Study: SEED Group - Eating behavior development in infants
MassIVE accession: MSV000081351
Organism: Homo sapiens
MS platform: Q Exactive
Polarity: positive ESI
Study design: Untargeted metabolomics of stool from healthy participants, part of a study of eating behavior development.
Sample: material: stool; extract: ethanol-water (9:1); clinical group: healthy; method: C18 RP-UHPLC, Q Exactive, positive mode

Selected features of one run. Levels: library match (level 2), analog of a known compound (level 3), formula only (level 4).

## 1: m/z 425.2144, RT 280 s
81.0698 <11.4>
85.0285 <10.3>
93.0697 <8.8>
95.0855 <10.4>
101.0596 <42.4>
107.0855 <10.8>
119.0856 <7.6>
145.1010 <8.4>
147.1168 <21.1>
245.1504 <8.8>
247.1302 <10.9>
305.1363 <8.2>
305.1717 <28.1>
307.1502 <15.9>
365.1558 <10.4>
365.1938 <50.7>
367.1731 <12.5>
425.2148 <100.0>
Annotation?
C20H34NaO8+; most likely C20H34O8 as [M+Na]+. No structure assigned.
Peaks: m/z 81.0698 C6H9+ | m/z 85.0285 C4H5O2+ | m/z 93.0697 C7H9+ | m/z 95.0855 C7H11+ | m/z 101.0596 C5H9O2+ | m/z 107.0855 C8H11+ | m/z 119.0856 C9H11+ | m/z 145.1010 C11H13+ | m/z 147.1168 C11H15+ | m/z 245.1504 C14H22NaO2+ | m/z 247.1302 C13H20NaO3+ | m/z 305.1363 C15H22NaO5+ | m/z 305.1717 C16H26NaO4+ | m/z 307.1502 C15H24NaO5+ | m/z 365.1558 C17H26NaO7+ | m/z 365.1938 C18H30NaO6+ | m/z 367.1731 C17H28NaO7+ | m/z 425.2148 C20H34NaO8+ (precursor)

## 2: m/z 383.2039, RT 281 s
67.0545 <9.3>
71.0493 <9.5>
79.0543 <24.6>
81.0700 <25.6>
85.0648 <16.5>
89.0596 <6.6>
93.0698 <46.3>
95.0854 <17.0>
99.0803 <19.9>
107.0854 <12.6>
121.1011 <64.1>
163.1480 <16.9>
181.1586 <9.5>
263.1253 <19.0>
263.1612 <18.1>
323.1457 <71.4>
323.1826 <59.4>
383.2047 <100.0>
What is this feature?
C18H32NaO7+; most likely C18H32O7 as [M+Na]+. No structure assigned.
Peaks: m/z 67.0545 C5H7+ | m/z 71.0493 C4H7O+ | m/z 79.0543 C6H7+ | m/z 81.0700 C6H9+ | m/z 85.0648 C5H9O+ | m/z 89.0596 C4H9O2+ | m/z 93.0698 C7H9+ | m/z 95.0854 C7H11+ | m/z 99.0803 C6H11O+ | m/z 107.0854 C8H11+ | m/z 121.1011 C9H13+ | m/z 163.1480 C12H19+ | m/z 181.1586 C12H21O+ | m/z 263.1253 C13H20NaO4+ | m/z 263.1612 C14H24NaO3+ | m/z 323.1457 C15H24NaO6+ | m/z 323.1826 C16H28NaO5+ | m/z 383.2047 C18H32NaO7+ (precursor)

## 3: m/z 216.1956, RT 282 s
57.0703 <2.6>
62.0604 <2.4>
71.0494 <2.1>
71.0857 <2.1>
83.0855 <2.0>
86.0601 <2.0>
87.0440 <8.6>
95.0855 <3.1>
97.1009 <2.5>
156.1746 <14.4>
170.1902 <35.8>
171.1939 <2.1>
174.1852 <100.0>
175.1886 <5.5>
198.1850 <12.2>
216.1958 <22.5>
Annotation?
C12H26NO2+; most likely C12H25NO2 as [M+H]+. No structure assigned.
Peaks: m/z 87.0440 C4H7O2+ | m/z 156.1746 C10H22N+ | m/z 170.1902 C11H24N+ | m/z 174.1852 C10H24NO+ | m/z 198.1850 C12H24NO+ | m/z 216.1958 C12H26NO2+ (precursor)
Structure candidates for C12H25NO2 [M+H]+, most likely first: 20% CCCCCCCCN(CCO)C(C)=O (in silico) | 80% something else

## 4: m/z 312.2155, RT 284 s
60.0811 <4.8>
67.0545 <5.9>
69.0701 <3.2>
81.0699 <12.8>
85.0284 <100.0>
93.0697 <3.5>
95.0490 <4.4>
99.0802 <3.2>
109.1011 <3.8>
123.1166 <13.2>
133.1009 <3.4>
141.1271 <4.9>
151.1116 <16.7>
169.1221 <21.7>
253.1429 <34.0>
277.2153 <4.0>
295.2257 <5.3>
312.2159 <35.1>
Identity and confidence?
CAR 10:2, C17H29NO4, [M+H]+; acylcarnitine by its class-specific fragments. Double-bond position and branching are not determined.
Peaks: m/z 60.0811 C3H10N+ | m/z 67.0545 C5H7+ | m/z 81.0699 C6H9+ | m/z 85.0284 C4H5O2+ | m/z 95.0490 C6H7O+ | m/z 123.1166 C9H15+ | m/z 141.1271 C9H17O+ | m/z 151.1116 C10H15O+ | m/z 169.1221 C10H17O2+ | m/z 253.1429 C14H21O4+ | m/z 312.2159 C17H30NO4+ (precursor)

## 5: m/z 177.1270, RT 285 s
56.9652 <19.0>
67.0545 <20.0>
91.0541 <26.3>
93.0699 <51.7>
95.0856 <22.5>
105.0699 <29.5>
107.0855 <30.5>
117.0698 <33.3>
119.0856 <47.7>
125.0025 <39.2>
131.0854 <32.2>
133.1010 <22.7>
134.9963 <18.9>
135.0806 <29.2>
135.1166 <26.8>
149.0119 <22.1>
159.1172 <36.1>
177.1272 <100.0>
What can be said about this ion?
The ion is C12H17O+.
Peaks: m/z 67.0545 C5H7+ | m/z 91.0541 C7H7+ | m/z 93.0699 C7H9+ | m/z 95.0856 C7H11+ | m/z 105.0699 C8H9+ | m/z 107.0855 C8H11+ | m/z 117.0698 C9H9+ | m/z 119.0856 C9H11+ | m/z 131.0854 C10H11+ | m/z 135.0806 C9H11O+ | m/z 135.1166 C10H15+ | m/z 159.1172 C12H15+ | m/z 177.1272 C12H17O+ (precursor)

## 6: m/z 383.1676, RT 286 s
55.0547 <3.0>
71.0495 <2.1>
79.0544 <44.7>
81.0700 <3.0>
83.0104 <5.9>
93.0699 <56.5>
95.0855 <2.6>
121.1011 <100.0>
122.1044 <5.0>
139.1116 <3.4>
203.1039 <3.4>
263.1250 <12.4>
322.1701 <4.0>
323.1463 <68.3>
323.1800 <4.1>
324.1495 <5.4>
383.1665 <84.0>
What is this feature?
C17H28NaO8+; most likely C17H28O8 as [M+Na]+. No structure assigned. Class: Carboxylic acids and derivatives.
Peaks: m/z 79.0544 C6H7+ | m/z 83.0104 C2H4NaO2+ | m/z 93.0699 C7H9+ | m/z 121.1011 C9H13+ | m/z 263.1250 C13H20NaO4+ | m/z 323.1463 C15H24NaO6+ | m/z 383.1665 C17H28NaO8+ (precursor)
Structure candidates for C17H28O8 [M+Na]+, most likely first: 6% 4,6,8-triacetyloxynonan-2-yl acetate, CC(=O)OC(C)CC(CC(CC(C)OC(C)=O)OC(C)=O)OC(C)=O | 4% [(2R,3R,4R,5S)-3,4,5-triacetyloxynonan-2-yl] acetate, CCCCC(OC(C)=O)C(OC(C)=O)C(OC(C)=O)C(C)OC(C)=O | 90% something else

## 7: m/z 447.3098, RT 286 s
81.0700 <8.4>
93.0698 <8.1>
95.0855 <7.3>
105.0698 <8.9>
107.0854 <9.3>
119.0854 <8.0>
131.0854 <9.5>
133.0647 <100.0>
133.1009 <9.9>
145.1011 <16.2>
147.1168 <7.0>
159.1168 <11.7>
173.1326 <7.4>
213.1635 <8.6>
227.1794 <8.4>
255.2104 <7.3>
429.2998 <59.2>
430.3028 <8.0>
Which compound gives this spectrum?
Best ion formula, uncertain: C27H43O5+.
Peaks: m/z 81.0700 C6H9+ | m/z 93.0698 C7H9+ | m/z 95.0855 C7H11+ | m/z 105.0698 C8H9+ | m/z 107.0854 C8H11+ | m/z 119.0854 C9H11+ | m/z 131.0854 C10H11+ | m/z 133.0647 C9H9O+ | m/z 145.1011 C11H13+ | m/z 147.1168 C11H15+ | m/z 159.1168 C12H15+ | m/z 173.1326 C13H17+ | m/z 213.1635 C16H21+ | m/z 227.1794 C17H23+ | m/z 255.2104 C19H27+ | m/z 429.2998 C27H41O4+

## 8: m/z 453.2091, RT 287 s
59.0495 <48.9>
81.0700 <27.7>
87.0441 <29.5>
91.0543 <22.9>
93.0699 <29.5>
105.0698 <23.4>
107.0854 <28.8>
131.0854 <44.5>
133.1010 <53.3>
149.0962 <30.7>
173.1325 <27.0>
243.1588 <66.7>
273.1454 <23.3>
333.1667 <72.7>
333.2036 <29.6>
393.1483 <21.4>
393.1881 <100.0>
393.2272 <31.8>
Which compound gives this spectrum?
C21H34NaO9+; most likely C21H34O9 as [M+Na]+. No structure assigned.
Peaks: m/z 59.0495 C3H7O+ | m/z 81.0700 C6H9+ | m/z 87.0441 C4H7O2+ | m/z 91.0543 C7H7+ | m/z 93.0699 C7H9+ | m/z 105.0698 C8H9+ | m/z 107.0854 C8H11+ | m/z 131.0854 C10H11+ | m/z 149.0962 C10H13O+ | m/z 173.1325 C13H17+ | m/z 243.1588 C13H23O4+ | m/z 273.1454 C15H22NaO3+ | m/z 333.1667 C17H26NaO5+ | m/z 333.2036 C18H30NaO4+ | m/z 393.1881 C19H30NaO7+

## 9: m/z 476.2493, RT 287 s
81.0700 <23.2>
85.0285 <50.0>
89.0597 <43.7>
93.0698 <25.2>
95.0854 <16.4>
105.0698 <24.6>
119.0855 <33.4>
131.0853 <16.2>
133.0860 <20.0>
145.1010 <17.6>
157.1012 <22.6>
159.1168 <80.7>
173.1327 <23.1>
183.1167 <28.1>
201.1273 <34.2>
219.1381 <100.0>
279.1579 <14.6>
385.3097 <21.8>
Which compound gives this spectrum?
C22H38NO10+; most likely C22H34O10 as [M+NH4]+. No structure assigned.
Peaks: m/z 81.0700 C6H9+ | m/z 85.0285 C4H5O2+ | m/z 89.0597 C4H9O2+ | m/z 93.0698 C7H9+ | m/z 95.0854 C7H11+ | m/z 105.0698 C8H9+ | m/z 119.0855 C9H11+ | m/z 131.0853 C10H11+ | m/z 145.1010 C11H13+ | m/z 157.1012 C12H13+ | m/z 159.1168 C12H15+ | m/z 173.1327 C13H17+ | m/z 183.1167 C14H15+ | m/z 201.1273 C14H17O+ | m/z 219.1381 C14H19O2+ | m/z 279.1579 C16H23O4+

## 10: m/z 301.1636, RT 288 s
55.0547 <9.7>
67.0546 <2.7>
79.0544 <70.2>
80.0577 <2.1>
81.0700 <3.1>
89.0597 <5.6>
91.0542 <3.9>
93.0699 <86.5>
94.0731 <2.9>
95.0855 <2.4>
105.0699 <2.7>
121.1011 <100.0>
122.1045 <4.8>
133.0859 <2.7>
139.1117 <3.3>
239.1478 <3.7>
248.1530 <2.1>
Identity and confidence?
C15H25O6+; most likely C15H24O6 as [M+H]+. No structure assigned.
Peaks: m/z 55.0547 C4H7+ | m/z 79.0544 C6H7+ | m/z 89.0597 C4H9O2+ | m/z 93.0699 C7H9+ | m/z 121.1011 C9H13+

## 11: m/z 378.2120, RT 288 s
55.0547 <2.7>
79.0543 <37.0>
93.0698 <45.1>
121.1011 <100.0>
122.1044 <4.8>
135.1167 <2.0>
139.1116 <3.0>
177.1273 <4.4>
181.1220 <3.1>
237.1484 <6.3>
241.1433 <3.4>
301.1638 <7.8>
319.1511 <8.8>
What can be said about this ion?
C17H32NO8+; most likely C17H28O8 as [M+NH4]+. No structure assigned. Class: Carboxylic acids and derivatives.
Peaks: m/z 79.0543 C6H7+ | m/z 93.0698 C7H9+ | m/z 121.1011 C9H13+ | m/z 177.1273 C12H17O+ | m/z 237.1484 C14H21O3+ | m/z 301.1638 C15H25O6+
Structure candidates for C17H28O8 [M+NH4]+, most likely first: 21% 4,6,8-triacetyloxynonan-2-yl acetate, CC(=O)OC(C)CC(CC(CC(C)OC(C)=O)OC(C)=O)OC(C)=O | 14% [5-acetyloxy-3,3-bis(2-acetyloxyethyl)pentyl] acetate, CC(=O)OCCC(CCOC(C)=O)(CCOC(C)=O)CCOC(C)=O | 6% [(2R,3R,4R,5S)-3,4,5-triacetyloxynonan-2-yl] acetate, CCCCC(OC(C)=O)C(OC(C)=O)C(OC(C)=O)C(C)OC(C)=O | 59% something else

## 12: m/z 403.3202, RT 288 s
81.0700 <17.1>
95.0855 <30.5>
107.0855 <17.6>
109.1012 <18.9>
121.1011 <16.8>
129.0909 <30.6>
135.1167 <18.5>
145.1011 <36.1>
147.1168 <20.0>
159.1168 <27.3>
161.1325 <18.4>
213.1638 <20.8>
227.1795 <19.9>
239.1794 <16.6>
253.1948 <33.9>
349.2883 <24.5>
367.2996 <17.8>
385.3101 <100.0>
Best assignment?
The ion is C26H43O3+. Class: Steroids and steroid derivatives.
Peaks: m/z 81.0700 C6H9+ | m/z 95.0855 C7H11+ | m/z 107.0855 C8H11+ | m/z 109.1012 C8H13+ | m/z 121.1011 C9H13+ | m/z 129.0909 C7H13O2+ | m/z 135.1167 C10H15+ | m/z 145.1011 C11H13+ | m/z 147.1168 C11H15+ | m/z 159.1168 C12H15+ | m/z 161.1325 C12H17+ | m/z 213.1638 C16H21+ | m/z 227.1795 C17H23+ | m/z 349.2883 C26H37+ | m/z 367.2996 C26H39O+ | m/z 385.3101 C26H41O2+

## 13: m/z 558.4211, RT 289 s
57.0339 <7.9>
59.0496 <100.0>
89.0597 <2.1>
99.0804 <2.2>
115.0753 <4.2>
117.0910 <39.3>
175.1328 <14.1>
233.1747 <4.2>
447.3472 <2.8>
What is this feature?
PPG (9), CC(O)COC(C)COC(C)COC(C)COC(C)COC(C)COC(C)COC(C)COC(C)CO; C27H56O10, [M+NH4]+. No standard was run. Class: Organooxygen compounds.
Peaks: m/z 57.0339 C3H5O+ | m/z 59.0496 C3H7O+ | m/z 115.0753 C6H11O2+ | m/z 117.0910 C6H13O2+ | m/z 175.1328 C9H19O3+ | m/z 233.1747 C12H25O4+
Structure candidates for C27H56O10 [M+NH4]+, most likely first: 97% PPG (9), CC(O)COC(C)COC(C)COC(C)COC(C)COC(C)COC(C)COC(C)COC(C)CO | 3% something else

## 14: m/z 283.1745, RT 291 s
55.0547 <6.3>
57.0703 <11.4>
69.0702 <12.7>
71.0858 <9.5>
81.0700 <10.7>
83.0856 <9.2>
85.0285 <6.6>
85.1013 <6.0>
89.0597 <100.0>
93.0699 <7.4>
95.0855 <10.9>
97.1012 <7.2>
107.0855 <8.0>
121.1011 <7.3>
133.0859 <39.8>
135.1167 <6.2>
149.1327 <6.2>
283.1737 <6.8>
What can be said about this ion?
Hexaethylene glycol, OCCOCCOCCOCCOCCOCCO or a close isomer (C12H26O7, [M+H]+).
Peaks: m/z 55.0547 C4H7+ | m/z 57.0703 C4H9+ | m/z 69.0702 C5H9+ | m/z 71.0858 C5H11+ | m/z 81.0700 C6H9+ | m/z 83.0856 C6H11+ | m/z 85.0285 C4H5O2+ | m/z 85.1013 C6H13+ | m/z 89.0597 C4H9O2+ | m/z 93.0699 C7H9+ | m/z 95.0855 C7H11+ | m/z 97.1012 C7H13+ | m/z 107.0855 C8H11+ | m/z 121.1011 C9H13+ | m/z 135.1167 C10H15+ | m/z 149.1327 C11H17+ | m/z 283.1737 C12H27O7+ (precursor)
Structure candidates for C12H26O7 [M+H]+, most likely first: 46% Hexaethylene glycol, OCCOCCOCCOCCOCCOCCO | 54% something else

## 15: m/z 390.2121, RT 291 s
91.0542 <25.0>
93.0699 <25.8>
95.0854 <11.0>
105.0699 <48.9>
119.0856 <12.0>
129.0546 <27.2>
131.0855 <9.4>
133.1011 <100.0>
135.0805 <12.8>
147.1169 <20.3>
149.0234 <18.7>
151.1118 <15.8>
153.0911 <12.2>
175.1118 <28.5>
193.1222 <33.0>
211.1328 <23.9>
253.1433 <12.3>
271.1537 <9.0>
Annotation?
C18H32NO8+; most likely C18H28O8 as [M+NH4]+. No structure assigned.
Peaks: m/z 91.0542 C7H7+ | m/z 93.0699 C7H9+ | m/z 95.0854 C7H11+ | m/z 105.0699 C8H9+ | m/z 119.0856 C9H11+ | m/z 129.0546 C6H9O3+ | m/z 131.0855 C10H11+ | m/z 135.0805 C9H11O+ | m/z 147.1169 C11H15+ | m/z 149.0234 C8H5O3+ | m/z 151.1118 C10H15O+ | m/z 153.0911 C9H13O2+ | m/z 175.1118 C12H15O+ | m/z 193.1222 C12H17O2+ | m/z 211.1328 C12H19O3+ | m/z 253.1433 C14H21O4+ | m/z 271.1537 C14H23O5+

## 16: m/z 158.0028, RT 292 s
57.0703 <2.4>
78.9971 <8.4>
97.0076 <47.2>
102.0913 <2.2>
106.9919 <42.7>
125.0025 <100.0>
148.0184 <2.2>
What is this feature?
Not annotated.

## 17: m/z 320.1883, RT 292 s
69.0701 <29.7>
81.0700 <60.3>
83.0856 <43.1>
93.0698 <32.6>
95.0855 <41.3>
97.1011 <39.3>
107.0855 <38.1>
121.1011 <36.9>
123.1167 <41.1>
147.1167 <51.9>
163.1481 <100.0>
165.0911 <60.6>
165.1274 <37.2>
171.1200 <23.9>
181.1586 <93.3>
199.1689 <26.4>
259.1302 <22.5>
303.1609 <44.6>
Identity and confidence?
The ion is C15H30NO4S+.
Peaks: m/z 69.0701 C5H9+ | m/z 81.0700 C6H9+ | m/z 83.0856 C6H11+ | m/z 93.0698 C7H9+ | m/z 95.0855 C7H11+ | m/z 97.1011 C7H13+ | m/z 107.0855 C8H11+ | m/z 121.1011 C9H13+ | m/z 123.1167 C9H15+ | m/z 147.1167 C11H15+ | m/z 163.1481 C12H19+ | m/z 165.0911 C10H13O2+ | m/z 165.1274 C11H17O+ | m/z 171.1200 C10H19S+ | m/z 181.1586 C12H21O+ | m/z 199.1689 C12H23O2+

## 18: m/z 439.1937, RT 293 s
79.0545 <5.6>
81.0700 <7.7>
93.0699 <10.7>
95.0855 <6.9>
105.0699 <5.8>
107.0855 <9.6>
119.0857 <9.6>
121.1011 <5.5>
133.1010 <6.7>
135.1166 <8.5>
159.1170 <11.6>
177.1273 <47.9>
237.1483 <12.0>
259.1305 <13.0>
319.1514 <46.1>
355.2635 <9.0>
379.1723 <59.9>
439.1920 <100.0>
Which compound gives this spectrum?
C20H32NaO9+; most likely C20H32O9 as [M+Na]+. No structure assigned. Class: Carboxylic acids and derivatives.
Peaks: m/z 79.0545 C6H7+ | m/z 81.0700 C6H9+ | m/z 93.0699 C7H9+ | m/z 95.0855 C7H11+ | m/z 105.0699 C8H9+ | m/z 107.0855 C8H11+ | m/z 119.0857 C9H11+ | m/z 121.1011 C9H13+ | m/z 135.1166 C10H15+ | m/z 159.1170 C12H15+ | m/z 177.1273 C12H17O+ | m/z 237.1483 C14H21O3+ | m/z 259.1305 C14H20NaO3+ | m/z 319.1514 C16H24NaO5+ | m/z 379.1723 C18H28NaO7+ | m/z 439.1920 C20H32NaO9+ (precursor)

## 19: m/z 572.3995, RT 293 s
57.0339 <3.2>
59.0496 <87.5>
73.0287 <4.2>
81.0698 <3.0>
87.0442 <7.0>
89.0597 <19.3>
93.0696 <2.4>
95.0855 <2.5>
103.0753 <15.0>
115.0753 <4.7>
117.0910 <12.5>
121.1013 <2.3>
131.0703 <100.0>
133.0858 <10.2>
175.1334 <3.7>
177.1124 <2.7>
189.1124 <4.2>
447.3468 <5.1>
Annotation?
C27H58NO11+; most likely C27H54O11 as [M+NH4]+. No structure assigned.
Peaks: m/z 59.0496 C3H7O+ | m/z 73.0287 C3H5O2+ | m/z 87.0442 C4H7O2+ | m/z 89.0597 C4H9O2+ | m/z 103.0753 C5H11O2+ | m/z 115.0753 C6H11O2+ | m/z 117.0910 C6H13O2+ | m/z 131.0703 C6H11O3+ | m/z 189.1124 C9H17O4+
Structure candidates for C27H54O11 [M+NH4]+, most likely first: 10% CC(O)COC(C)COC(C)COC(C)COC(C)COC(C)COC(C)COC(C)COC(C)C(=O)O (in silico) | 8% CC(O)COC(C)COC(C)COC(C)C(=O)OC(C)COC(C)COC(C)COC(C)COC(C)CO | 7% CC(O)COC(C)COC(C)COC(C)COC(C)COC(C)COC(C)COC(C)COCCC(=O)O | 75% something else

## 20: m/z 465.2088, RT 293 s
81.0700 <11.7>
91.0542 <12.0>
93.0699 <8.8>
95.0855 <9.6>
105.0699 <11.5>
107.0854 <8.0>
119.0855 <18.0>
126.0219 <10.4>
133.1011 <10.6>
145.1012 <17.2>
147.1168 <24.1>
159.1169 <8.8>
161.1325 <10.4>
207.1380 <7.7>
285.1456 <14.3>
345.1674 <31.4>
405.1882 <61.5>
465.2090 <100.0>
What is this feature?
C22H34NaO9+; most likely C22H34O9 as [M+Na]+. No structure assigned.
Peaks: m/z 81.0700 C6H9+ | m/z 91.0542 C7H7+ | m/z 93.0699 C7H9+ | m/z 95.0855 C7H11+ | m/z 105.0699 C8H9+ | m/z 107.0854 C8H11+ | m/z 119.0855 C9H11+ | m/z 145.1012 C11H13+ | m/z 147.1168 C11H15+ | m/z 159.1169 C12H15+ | m/z 161.1325 C12H17+ | m/z 207.1380 C13H19O2+ | m/z 285.1456 C16H22NaO3+ | m/z 345.1674 C18H26NaO5+ | m/z 405.1882 C20H30NaO7+ | m/z 465.2090 C22H34NaO9+ (precursor)

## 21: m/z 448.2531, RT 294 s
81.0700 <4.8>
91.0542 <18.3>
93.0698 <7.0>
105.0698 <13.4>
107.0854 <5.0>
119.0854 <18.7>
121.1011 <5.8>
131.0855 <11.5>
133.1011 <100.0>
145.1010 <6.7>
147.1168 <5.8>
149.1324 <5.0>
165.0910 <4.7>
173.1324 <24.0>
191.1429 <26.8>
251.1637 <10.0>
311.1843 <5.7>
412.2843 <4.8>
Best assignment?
C21H38NO9+; most likely C21H34O9 as [M+NH4]+. No structure assigned.
Peaks: m/z 81.0700 C6H9+ | m/z 91.0542 C7H7+ | m/z 93.0698 C7H9+ | m/z 105.0698 C8H9+ | m/z 107.0854 C8H11+ | m/z 119.0854 C9H11+ | m/z 121.1011 C9H13+ | m/z 131.0855 C10H11+ | m/z 145.1010 C11H13+ | m/z 147.1168 C11H15+ | m/z 149.1324 C11H17+ | m/z 165.0910 C10H13O2+ | m/z 173.1324 C13H17+ | m/z 191.1429 C13H19O+ | m/z 251.1637 C15H23O3+ | m/z 311.1843 C17H27O5+

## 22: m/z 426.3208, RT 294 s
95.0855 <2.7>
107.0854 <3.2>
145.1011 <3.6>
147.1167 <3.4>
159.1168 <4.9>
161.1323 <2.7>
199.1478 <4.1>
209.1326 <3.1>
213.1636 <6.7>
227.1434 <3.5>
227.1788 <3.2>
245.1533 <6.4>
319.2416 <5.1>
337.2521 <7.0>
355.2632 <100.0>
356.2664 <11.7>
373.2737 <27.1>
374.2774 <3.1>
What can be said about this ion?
Putatively cholic acid (C24H40O5, [M+NH4]+): CC(CCC(=O)O)C1CCC2C3C(O)CC4CC(O)CCC4(C)C3CC(O)C12C.
Peaks: m/z 95.0855 C7H11+ | m/z 107.0854 C8H11+ | m/z 145.1011 C11H13+ | m/z 147.1167 C11H15+ | m/z 159.1168 C12H15+ | m/z 161.1323 C12H17+ | m/z 199.1478 C15H19+ | m/z 209.1326 C16H17+ | m/z 213.1636 C16H21+ | m/z 227.1434 C16H19O+ | m/z 227.1788 C17H23+ | m/z 337.2521 C24H33O+ | m/z 355.2632 C24H35O2+ | m/z 373.2737 C24H37O3+

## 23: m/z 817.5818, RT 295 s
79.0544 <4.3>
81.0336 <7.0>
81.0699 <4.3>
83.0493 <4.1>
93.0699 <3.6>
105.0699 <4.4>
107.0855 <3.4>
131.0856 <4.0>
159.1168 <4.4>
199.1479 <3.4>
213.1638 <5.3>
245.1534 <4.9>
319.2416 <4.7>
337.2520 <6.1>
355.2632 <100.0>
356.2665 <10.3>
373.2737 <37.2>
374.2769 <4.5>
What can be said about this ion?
The ion is C48H81O10+. Class: Steroids and steroid derivatives.
Peaks: m/z 79.0544 C6H7+ | m/z 81.0336 C5H5O+ | m/z 81.0699 C6H9+ | m/z 83.0493 C5H7O+ | m/z 105.0699 C8H9+ | m/z 159.1168 C12H15+ | m/z 213.1638 C16H21+ | m/z 245.1534 C16H21O2+ | m/z 319.2416 C24H31+ | m/z 337.2520 C24H33O+ | m/z 355.2632 C24H35O2+ | m/z 373.2737 C24H37O3+
Structure candidates for C24H40O5 [2M+H]+, most likely first: 30% Muricholic acid, CC(CCC(=O)O)C1CCC2C3C(O)C(O)C4CC(O)CCC4(C)C3CCC12C | 70% something else

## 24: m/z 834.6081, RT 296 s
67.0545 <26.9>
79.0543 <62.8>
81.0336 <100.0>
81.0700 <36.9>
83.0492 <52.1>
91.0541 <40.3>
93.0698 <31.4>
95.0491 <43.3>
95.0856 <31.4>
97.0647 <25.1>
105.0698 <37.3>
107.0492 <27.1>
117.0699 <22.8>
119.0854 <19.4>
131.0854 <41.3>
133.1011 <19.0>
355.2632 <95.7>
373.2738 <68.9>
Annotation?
The ion is C48H84NO10+. This ion alone may not settle the call.
Peaks: m/z 67.0545 C5H7+ | m/z 79.0543 C6H7+ | m/z 81.0336 C5H5O+ | m/z 81.0700 C6H9+ | m/z 83.0492 C5H7O+ | m/z 91.0541 C7H7+ | m/z 93.0698 C7H9+ | m/z 95.0491 C6H7O+ | m/z 95.0856 C7H11+ | m/z 97.0647 C6H9O+ | m/z 105.0698 C8H9+ | m/z 107.0492 C7H7O+ | m/z 117.0699 C9H9+ | m/z 119.0854 C9H11+ | m/z 131.0854 C10H11+ | m/z 355.2632 C24H35O2+ | m/z 373.2738 C24H37O3+

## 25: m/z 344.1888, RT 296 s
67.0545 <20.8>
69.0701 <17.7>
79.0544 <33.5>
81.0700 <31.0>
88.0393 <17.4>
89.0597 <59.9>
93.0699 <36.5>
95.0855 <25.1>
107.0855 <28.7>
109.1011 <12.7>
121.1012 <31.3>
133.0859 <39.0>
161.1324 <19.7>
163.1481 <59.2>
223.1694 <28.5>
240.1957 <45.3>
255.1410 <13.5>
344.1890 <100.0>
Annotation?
Best ion formula, uncertain: C17H30NO4S+.
Peaks: m/z 67.0545 C5H7+ | m/z 69.0701 C5H9+ | m/z 79.0544 C6H7+ | m/z 81.0700 C6H9+ | m/z 88.0393 C3H6NO2+ | m/z 93.0699 C7H9+ | m/z 95.0855 C7H11+ | m/z 107.0855 C8H11+ | m/z 109.1011 C8H13+ | m/z 121.1012 C9H13+ | m/z 161.1324 C12H17+ | m/z 163.1481 C12H19+ | m/z 223.1694 C14H23O2+ | m/z 240.1957 C14H26NO2+ | m/z 255.1410 C14H23O2S+ | m/z 344.1890 C17H30NO4S+ (precursor)

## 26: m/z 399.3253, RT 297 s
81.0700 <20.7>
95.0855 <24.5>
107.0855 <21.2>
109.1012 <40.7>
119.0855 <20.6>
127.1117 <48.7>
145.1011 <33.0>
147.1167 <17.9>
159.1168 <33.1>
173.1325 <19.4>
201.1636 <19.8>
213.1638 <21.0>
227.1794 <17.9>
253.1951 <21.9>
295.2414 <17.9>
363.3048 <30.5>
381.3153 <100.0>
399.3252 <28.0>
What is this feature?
The ion is C27H43O2+. Class: Steroids and steroid derivatives.
Peaks: m/z 81.0700 C6H9+ | m/z 95.0855 C7H11+ | m/z 107.0855 C8H11+ | m/z 109.1012 C8H13+ | m/z 119.0855 C9H11+ | m/z 127.1117 C8H15O+ | m/z 145.1011 C11H13+ | m/z 147.1167 C11H15+ | m/z 159.1168 C12H15+ | m/z 173.1325 C13H17+ | m/z 201.1636 C15H21+ | m/z 213.1638 C16H21+ | m/z 227.1794 C17H23+ | m/z 253.1951 C19H25+ | m/z 295.2414 C22H31+ | m/z 363.3048 C27H39+ | m/z 381.3153 C27H41O+ | m/z 399.3252 C27H43O2+ (precursor)

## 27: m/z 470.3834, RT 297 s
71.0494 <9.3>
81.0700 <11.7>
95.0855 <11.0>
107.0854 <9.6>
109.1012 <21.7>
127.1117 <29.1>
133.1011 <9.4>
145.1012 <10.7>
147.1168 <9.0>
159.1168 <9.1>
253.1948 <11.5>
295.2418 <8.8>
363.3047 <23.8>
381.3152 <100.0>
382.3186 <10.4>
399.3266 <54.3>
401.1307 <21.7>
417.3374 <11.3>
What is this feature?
C27H52NO5+; most likely C27H48O5 as [M+NH4]+. No structure assigned. Class: Steroids and steroid derivatives.
Peaks: m/z 71.0494 C4H7O+ | m/z 81.0700 C6H9+ | m/z 95.0855 C7H11+ | m/z 107.0854 C8H11+ | m/z 109.1012 C8H13+ | m/z 127.1117 C8H15O+ | m/z 145.1012 C11H13+ | m/z 147.1168 C11H15+ | m/z 159.1168 C12H15+ | m/z 253.1948 C19H25+ | m/z 381.3152 C27H41O+ | m/z 399.3266 C27H43O2+ | m/z 417.3374 C27H45O3+
Structure candidates for C27H48O5 [M+NH4]+, most likely first: 14% 5beta-Bufol, CC(CCCC(C)(O)CO)C1CCC2C3C(O)CC4CC(O)CCC4(C)C3CC(O)C12C | 8% 5b-Cholestane-3a,7a,12a,24,25-pentol, CC(CCC(O)C(C)(C)O)C1CCC2C3C(O)CC4CC(O)CCC4(C)C3CC(O)C12C | 5% 5b-Cholestane-3a,7a,12a,23R,25-pentol, CC(CC(O)CC(C)(C)O)C1CCC2C3C(O)CC4CC(O)CCC4(C)C3CC(O)C12C | 4% 5beta-cholestane-3alpha,7alpha,12alpha,24,26-pentol, CC(CO)C(O)CCC(C)C1CCC2C3C(O)CC4CC(O)CCC4(C)C3CC(O)C12C | 69% something else

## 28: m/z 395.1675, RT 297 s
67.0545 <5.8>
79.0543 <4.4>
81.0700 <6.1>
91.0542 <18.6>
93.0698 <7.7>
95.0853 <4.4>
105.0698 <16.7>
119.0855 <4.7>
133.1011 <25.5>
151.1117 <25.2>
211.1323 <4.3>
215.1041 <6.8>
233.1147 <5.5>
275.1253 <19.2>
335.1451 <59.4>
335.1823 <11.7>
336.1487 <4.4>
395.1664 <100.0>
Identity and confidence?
C18H28NaO8+; most likely C18H28O8 as [M+Na]+. No structure assigned. Class: Carboxylic acids and derivatives.
Peaks: m/z 67.0545 C5H7+ | m/z 79.0543 C6H7+ | m/z 81.0700 C6H9+ | m/z 91.0542 C7H7+ | m/z 93.0698 C7H9+ | m/z 95.0853 C7H11+ | m/z 105.0698 C8H9+ | m/z 119.0855 C9H11+ | m/z 151.1117 C10H15O+ | m/z 211.1323 C12H19O3+ | m/z 215.1041 C12H16NaO2+ | m/z 233.1147 C12H18NaO3+ | m/z 275.1253 C14H20NaO4+ | m/z 335.1451 C16H24NaO6+ | m/z 395.1664 C18H28NaO8+ (precursor)

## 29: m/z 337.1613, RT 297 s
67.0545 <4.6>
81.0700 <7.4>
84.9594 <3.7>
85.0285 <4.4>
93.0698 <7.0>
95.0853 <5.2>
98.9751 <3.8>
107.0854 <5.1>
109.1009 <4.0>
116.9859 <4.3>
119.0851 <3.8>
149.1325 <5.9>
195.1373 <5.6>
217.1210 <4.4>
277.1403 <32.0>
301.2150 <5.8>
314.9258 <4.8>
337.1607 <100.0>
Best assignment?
C16H26NaO6+; most likely C16H26O6 as [M+Na]+. No structure assigned.
Peaks: m/z 67.0545 C5H7+ | m/z 81.0700 C6H9+ | m/z 85.0285 C4H5O2+ | m/z 93.0698 C7H9+ | m/z 95.0853 C7H11+ | m/z 107.0854 C8H11+ | m/z 109.1009 C8H13+ | m/z 119.0851 C9H11+ | m/z 149.1325 C11H17+ | m/z 195.1373 C12H19O2+ | m/z 277.1403 C14H22NaO4+ | m/z 337.1607 C16H26NaO6+ (precursor)
